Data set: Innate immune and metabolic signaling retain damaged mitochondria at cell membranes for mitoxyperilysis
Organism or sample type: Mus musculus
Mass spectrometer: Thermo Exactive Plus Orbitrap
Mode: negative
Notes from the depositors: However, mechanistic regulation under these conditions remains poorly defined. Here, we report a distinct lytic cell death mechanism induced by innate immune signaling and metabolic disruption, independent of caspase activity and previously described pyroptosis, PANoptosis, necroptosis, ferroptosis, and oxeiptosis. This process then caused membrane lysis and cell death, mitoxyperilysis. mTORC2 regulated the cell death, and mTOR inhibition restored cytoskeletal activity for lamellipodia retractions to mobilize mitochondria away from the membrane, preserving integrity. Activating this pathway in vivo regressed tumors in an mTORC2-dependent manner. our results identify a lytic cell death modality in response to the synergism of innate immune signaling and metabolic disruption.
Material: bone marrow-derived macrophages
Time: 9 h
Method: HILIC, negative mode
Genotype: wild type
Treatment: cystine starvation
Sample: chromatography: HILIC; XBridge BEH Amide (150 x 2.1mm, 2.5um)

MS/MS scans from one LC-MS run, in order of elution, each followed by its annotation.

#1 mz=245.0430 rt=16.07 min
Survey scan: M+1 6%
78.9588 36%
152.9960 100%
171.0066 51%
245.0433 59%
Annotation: Ion formula C6H14O8P-; adduct and structure open.
Peaks:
  78.9588 = O3P- (loss of C6H14O5)
  152.9960 = C3H6O5P- (loss of C3H8O3)
  171.0066 = C3H8O6P- (loss of C3H6O2)
  245.0433 = C6H14O8P- precursor

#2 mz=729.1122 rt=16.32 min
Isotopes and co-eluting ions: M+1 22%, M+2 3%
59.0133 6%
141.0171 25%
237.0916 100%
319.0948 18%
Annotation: Unknown.

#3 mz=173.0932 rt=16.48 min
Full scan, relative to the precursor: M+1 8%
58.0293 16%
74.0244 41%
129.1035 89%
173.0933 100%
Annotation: Likely formula C7H14N2O3 ([M-H]-, ion C7H13N2O3-). Class: Carboxylic acids and derivatives.
Chance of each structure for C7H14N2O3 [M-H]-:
  val-gly, CC(C)C(N)C(=O)NCC(=O)O 46%
  other 54%
Peaks:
  58.0293 = C2H4NO- (loss of C5H9NO2)
  74.0244 = C2H4NO2- (loss of C5H9NO)
  129.1035 = C6H13N2O- (loss of CO2)
  173.0933 = C7H13N2O3- precursor

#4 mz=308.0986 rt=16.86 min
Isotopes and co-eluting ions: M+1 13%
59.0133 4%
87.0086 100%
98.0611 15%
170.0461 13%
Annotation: Neutral formula C11H19NO9 ([M-H]-); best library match N-acetylneuraminate, SMILES CC(O)=NC1C(O)CC(O)(C(=O)O)OC1C(O)C(O)CO. The isomer Aceneuramic acid (CC(=O)NC(C(O)CC(=O)C(=O)O)C(O)C(O)C(O)CO) fits about as well. (Organooxygen compounds).
Peaks:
  59.0133 = C2H3O2-
  87.0086 = C3H3O3-
  98.0611 = C5H8NO-
  170.0461 = C7H8NO4- (loss of C4H10O5)

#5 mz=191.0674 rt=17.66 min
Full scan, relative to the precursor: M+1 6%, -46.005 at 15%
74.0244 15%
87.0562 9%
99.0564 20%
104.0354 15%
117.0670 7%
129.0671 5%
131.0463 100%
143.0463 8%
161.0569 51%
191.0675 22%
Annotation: Ion formula C6H11N2O5-; adduct and structure open. Class: Carboxylic acids and derivatives.
Peaks:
  74.0244 = C2H4NO2- (loss of C4H7NO3)
  87.0562 = C3H7N2O- (loss of C3H4O4)
  99.0564 = C4H7N2O- (loss of C2H4O4)
  104.0354 = C3H6NO3- (loss of C3H5NO2)
  117.0670 = C4H9N2O2- (loss of C2H2O3)
  129.0671 = C5H9N2O2- (loss of CH2O3)
  131.0463 = C4H7N2O3- (loss of C2H4O2)
  143.0463 = C5H7N2O3- (loss of CH4O2)
  161.0569 = C5H9N2O4- (loss of CH2O)
  191.0675 = C6H11N2O5- precursor

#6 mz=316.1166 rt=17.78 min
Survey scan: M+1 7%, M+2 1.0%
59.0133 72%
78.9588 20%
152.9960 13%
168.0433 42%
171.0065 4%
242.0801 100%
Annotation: [M+CH3COO]- of C8H20NO6P: Glycero-3-phosphocholine, C[N+](C)(C)CCOP(=O)([O-])OCC(O)CO. Class: Glycerophospholipids.
Chance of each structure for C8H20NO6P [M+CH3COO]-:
  Glycero-3-phosphocholine, C[N+](C)(C)CCOP(=O)([O-])OCC(O)CO 99%
  other 1%
Peaks:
  59.0133 = C2H3O2-
  78.9588 = O3P- metaphosphate
  152.9960 = C3H6O5P- glycerophosphate minus water
  168.0433 = C4H11NO4P- (loss of C6H12O4)
  171.0065 = C3H8O6P- (loss of C7H15NO2)
  242.0801 = C7H17NO6P- (loss of C3H6O2)

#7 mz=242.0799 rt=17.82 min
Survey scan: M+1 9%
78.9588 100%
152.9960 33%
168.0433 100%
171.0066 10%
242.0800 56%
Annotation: Ion formula C7H17NO6P-; adduct and structure open.
Peaks:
  78.9588 = O3P- (loss of C7H17NO3)
  152.9960 = C3H6O5P- (loss of C4H11NO)
  168.0433 = C4H11NO4P- (loss of C3H6O2)
  171.0066 = C3H8O6P- (loss of C4H9N)
  242.0800 = C7H17NO6P- precursor

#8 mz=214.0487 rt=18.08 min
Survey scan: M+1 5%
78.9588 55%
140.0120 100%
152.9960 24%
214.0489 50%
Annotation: Ion formula C5H13NO6P-; adduct and structure open. Class: Glycerophospholipids.
Peaks:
  78.9588 = O3P- (loss of C5H13NO3)
  140.0120 = C2H7NO4P- (loss of C3H6O2)
  152.9960 = C3H6O5P- (loss of C2H7NO)
  214.0489 = C5H13NO6P- precursor

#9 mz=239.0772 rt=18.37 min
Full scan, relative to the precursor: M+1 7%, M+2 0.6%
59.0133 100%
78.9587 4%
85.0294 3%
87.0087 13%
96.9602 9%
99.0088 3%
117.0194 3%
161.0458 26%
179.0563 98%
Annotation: Ion formula C8H15O8-; adduct and structure open. Class: Organooxygen compounds.
Peaks:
  59.0133 = C2H3O2- (loss of C6H12O6)
  87.0087 = C3H3O3- (loss of C5H12O5)
  161.0458 = C6H9O5- (loss of C2H6O3)
  179.0563 = C6H11O6- (loss of C2H4O2)

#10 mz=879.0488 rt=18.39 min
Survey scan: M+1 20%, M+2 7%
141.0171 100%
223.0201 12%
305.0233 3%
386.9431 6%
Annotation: Unassigned.

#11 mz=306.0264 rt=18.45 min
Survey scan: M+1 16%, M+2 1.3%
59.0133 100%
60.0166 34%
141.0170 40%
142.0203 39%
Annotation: No annotation.

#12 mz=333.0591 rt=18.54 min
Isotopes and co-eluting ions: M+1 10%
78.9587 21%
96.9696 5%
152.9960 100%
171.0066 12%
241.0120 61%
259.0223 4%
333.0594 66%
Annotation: Likely formula C9H19O11P ([M-H]-, ion C9H18O11P-). Class: Glycerophospholipids.
Chance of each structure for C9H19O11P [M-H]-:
  Glycerylphosphoinositol, O=P(O)(OCC(O)CO)OC1C(O)C(O)C(O)C(O)C1O 49%
  O=P(O)(OCC(O)CO)OC1OC(CO)C(O)C(O)C1O 7%
  O=P(O)(OC(CO)CO)OC1C(O)C(O)C(O)C(O)C1O (in silico) 3%
  other 41%
Peaks:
  78.9587 = O3P-
  96.9696 = H2O4P-
  152.9960 = C3H6O5P- (loss of C6H12O6)
  171.0066 = C3H8O6P- (loss of C6H10O5)
  241.0120 = C6H10O8P- (loss of C3H8O3)
  333.0594 = C9H18O11P- precursor

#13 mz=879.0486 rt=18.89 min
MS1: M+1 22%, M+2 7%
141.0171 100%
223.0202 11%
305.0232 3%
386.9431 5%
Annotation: Unknown.

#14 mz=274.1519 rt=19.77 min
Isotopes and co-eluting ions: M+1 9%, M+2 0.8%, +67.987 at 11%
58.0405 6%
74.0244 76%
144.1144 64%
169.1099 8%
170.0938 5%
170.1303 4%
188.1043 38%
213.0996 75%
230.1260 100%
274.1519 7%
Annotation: Likely formula C10H21N5O4 ([M-H]-, ion C10H20N5O4-). Class: Carboxylic acids and derivatives.
Chance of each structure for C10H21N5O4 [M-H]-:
  Arginylthreonine, CC(O)C(NC(=O)C(N)CCCNC(=N)N)C(=O)O 28%
  other 72%
Peaks:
  74.0244 = C2H4NO2-
  144.1144 = C6H14N3O- (loss of C4H6N2O3)
  169.1099 = C7H13N4O- (loss of C3H7NO3)
  170.0938 = C7H12N3O2- (loss of C3H8N2O2)
  170.1303 = C8H16N3O- (loss of C2H4N2O3)
  188.1043 = C7H14N3O3- (loss of C3H6N2O)
  213.0996 = C8H13N4O3- (loss of C2H7NO)
  230.1260 = C8H16N5O3- (loss of C2H4O)
  274.1519 = C10H20N5O4- precursor

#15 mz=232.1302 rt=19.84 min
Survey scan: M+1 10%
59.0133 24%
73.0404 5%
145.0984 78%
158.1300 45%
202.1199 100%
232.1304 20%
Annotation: Ion formula C9H18N3O4-; adduct and structure open. Class: Carboxylic acids and derivatives.
Peaks:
  59.0133 = C2H3O2- (loss of C7H15N3O2)
  73.0404 = C2H5N2O- (loss of C7H13NO3)
  145.0984 = C6H13N2O2- (loss of C3H5NO2)
  158.1300 = C7H16N3O- (loss of C2H2O3)
  202.1199 = C8H16N3O3- (loss of CH2O)
  232.1304 = C9H18N3O4- precursor

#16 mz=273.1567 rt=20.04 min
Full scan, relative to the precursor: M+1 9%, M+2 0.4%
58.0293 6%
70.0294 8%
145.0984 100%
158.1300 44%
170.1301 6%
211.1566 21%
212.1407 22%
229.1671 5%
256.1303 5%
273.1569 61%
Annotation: Ion formula C11H21N4O4-; adduct and structure open. Class: Carboxylic acids and derivatives.
Peaks:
  58.0293 = C2H4NO-
  70.0294 = C3H4NO-
  145.0984 = C6H13N2O2- (loss of C5H8N2O2)
  158.1300 = C7H16N3O- (loss of C4H5NO3)
  170.1301 = C8H16N3O- (loss of C3H5NO3)
  211.1566 = C10H19N4O- (loss of CH2O3)
  212.1407 = C10H18N3O2- (loss of CH3NO2)
  229.1671 = C10H21N4O2- (loss of CO2)
  256.1303 = C11H18N3O4- (loss of NH3)
  273.1569 = C11H21N4O4- precursor

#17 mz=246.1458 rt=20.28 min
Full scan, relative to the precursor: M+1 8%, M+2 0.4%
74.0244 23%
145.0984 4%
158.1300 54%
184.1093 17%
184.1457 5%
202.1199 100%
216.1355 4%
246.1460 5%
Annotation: Ion formula C10H20N3O4-; adduct and structure open. Class: Carboxylic acids and derivatives.
Peaks:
  74.0244 = C2H4NO2- (loss of C8H16N2O2)
  158.1300 = C7H16N3O- (loss of C3H4O3)
  184.1093 = C8H14N3O2- (loss of C2H6O2)
  184.1457 = C9H18N3O- (loss of CH2O3)
  202.1199 = C8H16N3O3- (loss of C2H4O)
  216.1355 = C9H18N3O3- (loss of CH2O)
  246.1460 = C10H20N3O4- precursor

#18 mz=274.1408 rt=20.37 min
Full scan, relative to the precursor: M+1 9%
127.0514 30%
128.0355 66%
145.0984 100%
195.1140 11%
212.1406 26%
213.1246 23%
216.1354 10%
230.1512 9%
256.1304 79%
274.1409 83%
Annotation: Ion formula C11H20N3O5-; adduct and structure open. Class: Carboxylic acids and derivatives.
Peaks:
  127.0514 = C5H7N2O2- (loss of C6H13NO3)
  128.0355 = C5H6NO3- (loss of C6H14N2O2)
  145.0984 = C6H13N2O2- (loss of C5H7NO3)
  195.1140 = C10H15N2O2- (loss of CH5NO3)
  212.1406 = C10H18N3O2- (loss of CH2O3)
  213.1246 = C10H17N2O3- (loss of CH3NO2)
  216.1354 = C9H18N3O3- (loss of C2H2O2)
  230.1512 = C10H20N3O3- (loss of CO2)
  256.1304 = C11H18N3O4- (loss of H2O)
  274.1409 = C11H20N3O5- precursor

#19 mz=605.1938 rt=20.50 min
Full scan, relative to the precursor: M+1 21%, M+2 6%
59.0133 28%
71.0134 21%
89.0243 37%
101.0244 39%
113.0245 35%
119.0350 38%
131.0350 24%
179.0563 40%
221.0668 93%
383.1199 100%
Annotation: Ion formula C22H37O19-; adduct and structure open. Class: Organooxygen compounds.
Peaks:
  59.0133 = C2H3O2-
  71.0134 = C3H3O2-
  89.0243 = C3H5O3-
  101.0244 = C4H5O3-
  113.0245 = C5H5O3-
  119.0350 = C4H7O4-
  131.0350 = C5H7O4-
  179.0563 = C6H11O6-
  221.0668 = C8H13O7-
  383.1199 = C14H23O12-

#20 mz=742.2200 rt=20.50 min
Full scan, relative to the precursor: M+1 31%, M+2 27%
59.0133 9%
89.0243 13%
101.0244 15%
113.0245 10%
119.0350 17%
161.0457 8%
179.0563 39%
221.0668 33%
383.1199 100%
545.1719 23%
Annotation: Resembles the [M+Cl]- spectrum of Gal.beta.1-4GlcNAc (CC(=O)NC1C(O)OC(CO)C(OC2OC(CO)C(O)C(O)C2O)C1O, m/z 418.1122); the precursor differs by +C12H20O10. Likely C26H45NO21, observed as [M+Cl]-. Probably two hexoses added; the site is not known. The link is tentative.
Peaks:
  59.0133 = C2H3O2-
  89.0243 = C3H5O3-
  101.0244 = C4H5O3-
  113.0245 = C5H5O3-
  119.0350 = C4H7O4-
  161.0457 = C6H9O5-
  179.0563 = C6H11O6-
  221.0668 = C8H13O7-
  545.1719 = C20H33O17- (loss of C6H12ClNO4)

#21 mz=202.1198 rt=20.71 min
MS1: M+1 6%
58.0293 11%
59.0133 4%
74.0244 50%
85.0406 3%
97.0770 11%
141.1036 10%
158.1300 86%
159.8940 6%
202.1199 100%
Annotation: Likely formula C8H17N3O3 ([M-H]-, ion C8H16N3O3-). Class: Carboxylic acids and derivatives.
Chance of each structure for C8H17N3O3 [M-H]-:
  lysylglycine, NCCCCC(N)C(=O)NCC(=O)O 43%
  other 57%
Peaks:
  58.0293 = C2H4NO- (loss of C6H12N2O2)
  59.0133 = C2H3O2- (loss of C6H13N3O)
  74.0244 = C2H4NO2- (loss of C6H12N2O)
  97.0770 = C5H9N2- (loss of C3H7NO3)
  141.1036 = C7H13N2O- (loss of CH3NO2)
  158.1300 = C7H16N3O- (loss of CO2)
  202.1199 = C8H16N3O3- precursor

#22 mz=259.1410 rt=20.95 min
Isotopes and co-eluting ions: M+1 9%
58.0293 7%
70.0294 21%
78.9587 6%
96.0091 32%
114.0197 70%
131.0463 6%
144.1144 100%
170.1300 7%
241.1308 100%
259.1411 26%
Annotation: Ion formula C10H19N4O4-; adduct and structure open. Class: Carboxylic acids and derivatives.
Peaks:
  58.0293 = C2H4NO-
  70.0294 = C3H4NO- (loss of C7H15N3O3)
  96.0091 = C4H2NO2- (loss of C6H17N3O2)
  114.0197 = C4H4NO3- (loss of C6H15N3O)
  131.0463 = C4H7N2O3- (loss of C6H12N2O)
  144.1144 = C6H14N3O- (loss of C4H5NO3)
  170.1300 = C8H16N3O- (loss of C2H3NO3)
  241.1308 = C10H17N4O3- (loss of H2O)
  259.1411 = C10H19N4O4- precursor

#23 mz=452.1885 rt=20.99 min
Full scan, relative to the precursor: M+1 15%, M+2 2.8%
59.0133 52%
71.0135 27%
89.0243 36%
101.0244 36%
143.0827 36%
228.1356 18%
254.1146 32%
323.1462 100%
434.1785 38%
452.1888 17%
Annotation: Likely formula C17H31N3O11 ([M-H]-, ion C17H30N3O11-).
Peaks:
  59.0133 = C2H3O2-
  71.0135 = C3H3O2-
  89.0243 = C3H5O3-
  101.0244 = C4H5O3-
  143.0827 = C6H11N2O2-
  228.1356 = C10H18N3O3-
  254.1146 = C11H16N3O4- (loss of C6H14O7)
  323.1462 = C12H23N2O8- (loss of C5H7NO3)
  434.1785 = C17H28N3O10- (loss of H2O)
  452.1888 = C17H30N3O11- precursor

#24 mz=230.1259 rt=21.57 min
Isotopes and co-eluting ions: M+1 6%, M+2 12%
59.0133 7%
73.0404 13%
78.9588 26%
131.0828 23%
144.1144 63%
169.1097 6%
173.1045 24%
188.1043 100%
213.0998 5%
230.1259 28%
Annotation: Likely formula C8H17N5O3 ([M-H]-, ion C8H16N5O3-). Class: Carboxylic acids and derivatives.
Chance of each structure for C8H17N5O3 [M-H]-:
  Gly-Arg, N=C(N)NCCCC(NC(=O)CN)C(=O)O 45%
  other 55%
Peaks:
  59.0133 = C2H3O2- (loss of C6H13N5O)
  73.0404 = C2H5N2O- (loss of C6H11N3O2)
  131.0828 = C5H11N2O2- (loss of C3H5N3O)
  144.1144 = C6H14N3O- (loss of C2H2N2O2)
  169.1097 = C7H13N4O- (loss of CH3NO2)
  173.1045 = C6H13N4O2- (loss of C2H3NO)
  188.1043 = C7H14N3O3- (loss of CH2N2)
  213.0998 = C8H13N4O3- (loss of NH3)
  230.1259 = C8H16N5O3- precursor

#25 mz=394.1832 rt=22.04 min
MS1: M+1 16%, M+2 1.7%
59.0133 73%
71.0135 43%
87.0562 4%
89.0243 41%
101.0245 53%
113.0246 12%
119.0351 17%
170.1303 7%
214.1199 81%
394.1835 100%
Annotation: Likely formula C15H29N3O9 ([M-H]-, ion C15H28N3O9-).
Peaks:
  59.0133 = C2H3O2-
  71.0135 = C3H3O2-
  87.0562 = C3H7N2O-
  89.0243 = C3H5O3-
  101.0245 = C4H5O3-
  113.0246 = C5H5O3-
  119.0351 = C4H7O4-
  170.1303 = C8H16N3O-
  214.1199 = C9H16N3O3- (loss of C6H12O6)
  394.1835 = C15H28N3O9- precursor

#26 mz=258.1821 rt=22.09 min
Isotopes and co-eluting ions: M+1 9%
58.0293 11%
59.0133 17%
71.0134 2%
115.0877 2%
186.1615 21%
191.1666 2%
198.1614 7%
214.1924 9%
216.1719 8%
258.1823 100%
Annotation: Ion formula C12H24N3O3-; adduct and structure open. Class: Carboxylic acids and derivatives.
Peaks:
  58.0293 = C2H4NO-
  59.0133 = C2H3O2- (loss of C10H21N3O)
  71.0134 = C3H3O2- (loss of C9H21N3O)
  115.0877 = C5H11N2O- (loss of C7H13NO2)
  186.1615 = C9H20N3O- (loss of C3H4O2)
  198.1614 = C10H20N3O- (loss of C2H4O2)
  214.1924 = C11H24N3O- (loss of CO2)
  216.1719 = C10H22N3O2- (loss of C2H2O)
  258.1823 = C12H24N3O3- precursor

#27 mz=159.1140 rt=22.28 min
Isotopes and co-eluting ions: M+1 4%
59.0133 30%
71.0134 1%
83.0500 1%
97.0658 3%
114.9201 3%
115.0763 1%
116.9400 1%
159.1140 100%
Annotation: Likely formula C7H16N2O2 ([M-H]-, ion C7H15N2O2-).
Peaks:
  59.0133 = C2H3O2- (loss of C5H12N2)
  97.0658 = C6H9O- (loss of CH6N2O)
  159.1140 = C7H15N2O2- precursor

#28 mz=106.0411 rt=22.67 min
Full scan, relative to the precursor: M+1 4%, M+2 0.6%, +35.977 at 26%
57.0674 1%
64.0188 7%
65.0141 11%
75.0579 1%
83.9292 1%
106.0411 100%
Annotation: Likely formula C5H5N3 ([M-H]-, ion C5H4N3-).
Chance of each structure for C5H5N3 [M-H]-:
  5H-imidazo[1,2-b]pyrazole, c1cn2[nH]ccc2n1 12%
  other 88%
Peaks:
  64.0188 = C4H2N- (loss of CH2N2)
  65.0141 = C3HN2- (loss of C2H3N)
  106.0411 = C5H4N3- precursor

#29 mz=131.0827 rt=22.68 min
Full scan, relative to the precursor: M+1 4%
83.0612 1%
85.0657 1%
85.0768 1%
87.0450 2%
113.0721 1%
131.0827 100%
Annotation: Ion formula C5H11N2O2-; adduct and structure open. Class: Carboxylic acids and derivatives.
Peaks:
  83.0612 = C4H7N2- (loss of CH4O2)
  85.0768 = C4H9N2- (loss of CH2O2)
  87.0450 = C4H7O2- (loss of CH4N2)
  113.0721 = C5H9N2O- (loss of H2O)
  131.0827 = C5H11N2O2- precursor

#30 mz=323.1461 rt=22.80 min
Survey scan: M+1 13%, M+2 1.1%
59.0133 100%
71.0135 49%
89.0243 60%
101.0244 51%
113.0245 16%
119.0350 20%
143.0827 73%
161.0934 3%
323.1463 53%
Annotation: Ion formula C12H23N2O8-; adduct and structure open.
Peaks:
  59.0133 = C2H3O2-
  71.0135 = C3H3O2-
  89.0243 = C3H5O3-
  101.0244 = C4H5O3-
  113.0245 = C5H5O3-
  119.0350 = C4H7O4-
  143.0827 = C6H11N2O2- (loss of C6H12O6)
  323.1463 = C12H23N2O8- precursor

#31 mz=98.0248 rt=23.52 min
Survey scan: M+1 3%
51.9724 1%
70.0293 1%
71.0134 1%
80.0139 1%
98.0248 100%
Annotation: Ion formula C4H4NO2-; adduct and structure open.
Peaks:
  70.0293 = C3H4NO- (loss of CO)
  71.0134 = C3H3O2- (loss of HCN)
  80.0139 = C4H2NO- (loss of H2O)
  98.0248 = C4H4NO2- precursor

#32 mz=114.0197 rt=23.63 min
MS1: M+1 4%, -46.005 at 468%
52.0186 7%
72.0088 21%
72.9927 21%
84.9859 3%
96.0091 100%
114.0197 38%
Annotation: Ion formula C4H4NO3-; adduct and structure open.
Peaks:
  52.0186 = C3H2N- (loss of CH2O3)
  72.0088 = C2H2NO2- (loss of C2H2O)
  72.9927 = C2HO3- (loss of C2H3N)
  96.0091 = C4H2NO2- (loss of H2O)
  114.0197 = C4H4NO3- precursor

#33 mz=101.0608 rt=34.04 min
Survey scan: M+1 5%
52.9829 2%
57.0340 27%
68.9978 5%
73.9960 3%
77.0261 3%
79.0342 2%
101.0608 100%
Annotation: Likely formula C5H10O2 ([M-H]-, ion C5H9O2-).
Chance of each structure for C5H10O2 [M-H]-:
  isovalerate, CC(C)CC(=O)O 42%
  2-methylbutanoate, CCC(C)C(=O)O 9%
  2-(hydroxymethyl)-2-methylcyclopropan-1-ol, CC1(CO)CC1O 3%
  other 46%
Peaks:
  57.0340 = C3H5O- (loss of C2H4O)
  101.0608 = C5H9O2- precursor

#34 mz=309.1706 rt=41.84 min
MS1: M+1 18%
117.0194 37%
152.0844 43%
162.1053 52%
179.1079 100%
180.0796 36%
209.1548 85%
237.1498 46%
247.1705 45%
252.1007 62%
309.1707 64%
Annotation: Likely formula C17H26O5 ([M-H]-, ion C17H25O5-).
Peaks:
  117.0194 = C4H5O4- (loss of C13H20O)
  152.0844 = C9H12O2-•
  162.1053 = C11H14O-•
  179.1079 = C11H15O2- (loss of C6H10O3)
  180.0796 = C10H12O3-•
  209.1548 = C13H21O2- (loss of C4H4O3)
  237.1498 = C14H21O3- (loss of C3H4O2)
  247.1705 = C16H23O2- (loss of CH2O3)
  252.1007 = C13H16O5-•
  309.1707 = C17H25O5- precursor

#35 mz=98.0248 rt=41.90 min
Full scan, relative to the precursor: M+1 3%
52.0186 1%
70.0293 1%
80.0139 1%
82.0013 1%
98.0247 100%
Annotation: Ion formula C4H4NO2-; adduct and structure open.
Peaks:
  52.0186 = C3H2N- (loss of CH2O2)
  70.0293 = C3H4NO- (loss of CO)
  80.0139 = C4H2NO- (loss of H2O)
  98.0247 = C4H4NO2- precursor

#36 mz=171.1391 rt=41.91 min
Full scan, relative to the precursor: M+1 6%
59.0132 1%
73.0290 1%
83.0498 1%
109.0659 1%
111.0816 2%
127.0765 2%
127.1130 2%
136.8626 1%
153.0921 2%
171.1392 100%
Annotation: Likely formula C10H20O2 ([M-H]-, ion C10H19O2-).
Peaks:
  59.0132 = C2H3O2- (loss of C8H16)
  73.0290 = C3H5O2- (loss of C7H14)
  83.0498 = C5H7O- (loss of C5H12O)
  109.0659 = C7H9O- (loss of C3H10O)
  111.0816 = C7H11O- (loss of C3H8O)
  127.0765 = C7H11O2- (loss of C3H8)
  127.1130 = C8H15O- (loss of C2H4O)
  171.1392 = C10H19O2- precursor

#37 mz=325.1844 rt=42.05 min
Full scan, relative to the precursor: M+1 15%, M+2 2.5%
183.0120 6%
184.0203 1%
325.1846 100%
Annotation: Likely formula C18H30O3S ([M-H]-, ion C18H29O3S-). Class: Benzene and substituted derivatives.
Chance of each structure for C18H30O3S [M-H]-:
  4-dodecan-3-ylbenzenesulfonic acid, CCCCCCCCCC(CC)c1ccc(S(=O)(=O)O)cc1 9%
  4-dodecan-6-ylbenzenesulfonic acid, CCCCCCC(CCCCC)c1ccc(S(=O)(=O)O)cc1 9%
  4-dodecan-2-ylbenzenesulfonic acid, CCCCCCCCCCC(C)c1ccc(S(=O)(=O)O)cc1 6%
  Dodecylbenzenesulfonic acid, CCCCCCCCCCCCc1ccc(S(=O)(=O)O)cc1 5%
  other 71%
Peaks:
  183.0120 = C8H7O3S- (loss of C10H22)
  184.0203 = C8H8O3S-•
  325.1846 = C18H29O3S- precursor
